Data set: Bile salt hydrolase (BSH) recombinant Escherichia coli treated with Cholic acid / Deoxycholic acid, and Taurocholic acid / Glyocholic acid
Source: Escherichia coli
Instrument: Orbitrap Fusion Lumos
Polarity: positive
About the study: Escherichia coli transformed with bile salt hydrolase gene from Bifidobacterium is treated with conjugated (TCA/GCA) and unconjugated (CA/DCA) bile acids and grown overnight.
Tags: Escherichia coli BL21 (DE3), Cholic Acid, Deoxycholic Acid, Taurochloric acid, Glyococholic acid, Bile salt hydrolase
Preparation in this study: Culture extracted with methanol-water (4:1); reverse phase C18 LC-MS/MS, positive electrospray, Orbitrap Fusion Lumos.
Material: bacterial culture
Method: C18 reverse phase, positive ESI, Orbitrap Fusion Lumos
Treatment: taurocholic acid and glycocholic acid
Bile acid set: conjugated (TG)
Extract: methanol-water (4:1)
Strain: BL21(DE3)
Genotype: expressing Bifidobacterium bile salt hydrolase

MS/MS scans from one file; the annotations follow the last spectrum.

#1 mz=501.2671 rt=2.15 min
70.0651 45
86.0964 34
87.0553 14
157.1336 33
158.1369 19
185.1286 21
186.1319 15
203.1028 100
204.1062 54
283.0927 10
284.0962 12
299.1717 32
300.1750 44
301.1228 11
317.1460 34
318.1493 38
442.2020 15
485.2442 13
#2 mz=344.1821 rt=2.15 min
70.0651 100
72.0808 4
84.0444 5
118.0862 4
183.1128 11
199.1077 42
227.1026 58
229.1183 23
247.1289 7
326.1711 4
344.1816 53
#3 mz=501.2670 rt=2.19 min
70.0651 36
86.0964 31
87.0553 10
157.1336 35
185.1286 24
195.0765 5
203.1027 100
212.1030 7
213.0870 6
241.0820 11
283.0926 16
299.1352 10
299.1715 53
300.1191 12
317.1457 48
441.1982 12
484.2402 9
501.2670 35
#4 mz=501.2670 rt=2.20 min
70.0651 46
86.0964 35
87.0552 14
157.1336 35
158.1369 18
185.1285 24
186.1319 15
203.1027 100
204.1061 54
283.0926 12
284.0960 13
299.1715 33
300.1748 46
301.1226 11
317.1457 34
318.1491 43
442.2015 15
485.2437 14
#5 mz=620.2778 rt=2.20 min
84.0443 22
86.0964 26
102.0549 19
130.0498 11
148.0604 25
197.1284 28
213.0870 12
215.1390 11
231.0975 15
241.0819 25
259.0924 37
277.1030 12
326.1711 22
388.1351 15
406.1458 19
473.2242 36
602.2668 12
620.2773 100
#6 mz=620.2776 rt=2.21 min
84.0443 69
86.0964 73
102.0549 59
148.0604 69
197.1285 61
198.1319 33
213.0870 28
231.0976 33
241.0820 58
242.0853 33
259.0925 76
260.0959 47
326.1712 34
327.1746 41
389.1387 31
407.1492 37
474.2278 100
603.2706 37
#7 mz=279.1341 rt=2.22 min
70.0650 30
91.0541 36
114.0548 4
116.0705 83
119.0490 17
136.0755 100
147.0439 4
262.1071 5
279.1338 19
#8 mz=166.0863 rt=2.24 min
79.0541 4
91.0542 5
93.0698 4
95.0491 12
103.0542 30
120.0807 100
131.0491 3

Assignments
1 (501.2671): C21H37N6O8+; most likely C21H36N6O8 as [M+H]+. No structure assigned. Class: Polypeptides. Confidence 0.99.
2 (344.1821): The ion is C15H26N3O6+. Class: Carboxylic acids and derivatives.
3 (501.2670): C21H37N6O8+; most likely C21H36N6O8 as [M+H]+. No structure assigned. Class: Polypeptides. Confidence 0.98.
4 (501.2670): C21H37N6O8+; most likely C21H36N6O8 as [M+H]+. No structure assigned. Class: Polypeptides.
5 (620.2778): C25H42N5O13+; most likely C25H41N5O13 as [M+H]+. No structure assigned. Class: Polypeptides. Confidence 0.98.
Candidates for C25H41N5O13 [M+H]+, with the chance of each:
- 0.09 CC(C)CC(N)C(=O)NC(C(=O)NC(CCC(=O)O)C(=O)NC(CCC(=O)O)C(=O)NC(CCC(=O)O)C(=O)O)C(C)O (in silico)
- 0.04 CCC(C)C(N)C(=O)NC(C(=O)NC(CCC(=O)O)C(=O)NC(CCC(=O)O)C(=O)NC(CCC(=O)O)C(=O)O)C(C)O (in silico)
- 0.87 something else
6 (620.2776): C25H42N5O13+; most likely C25H41N5O13 as [M+H]+. No structure assigned. Class: Polypeptides. Confidence 0.97.
Candidates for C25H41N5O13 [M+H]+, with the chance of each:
- 0.10 CC(C)CC(N)C(=O)NC(C(=O)NC(CCC(=O)O)C(=O)NC(CCC(=O)O)C(=O)NC(CCC(=O)O)C(=O)O)C(C)O (in silico)
- 0.90 something else
7 (279.1341): Neutral formula C14H18N2O4 ([M+H]+); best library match tyrosyl-proline, SMILES NC(Cc1ccc(O)cc1)C(=O)N1CCCC1C(=O)O. Belongs to Carboxylic acids and derivatives.
8 (166.0863): C9H11NO2, seen as [M+H]+. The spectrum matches Phenylalanine, NC(Cc1ccccc1)C(=O)O (MSI level 2). Class: Carboxylic acids and derivatives.
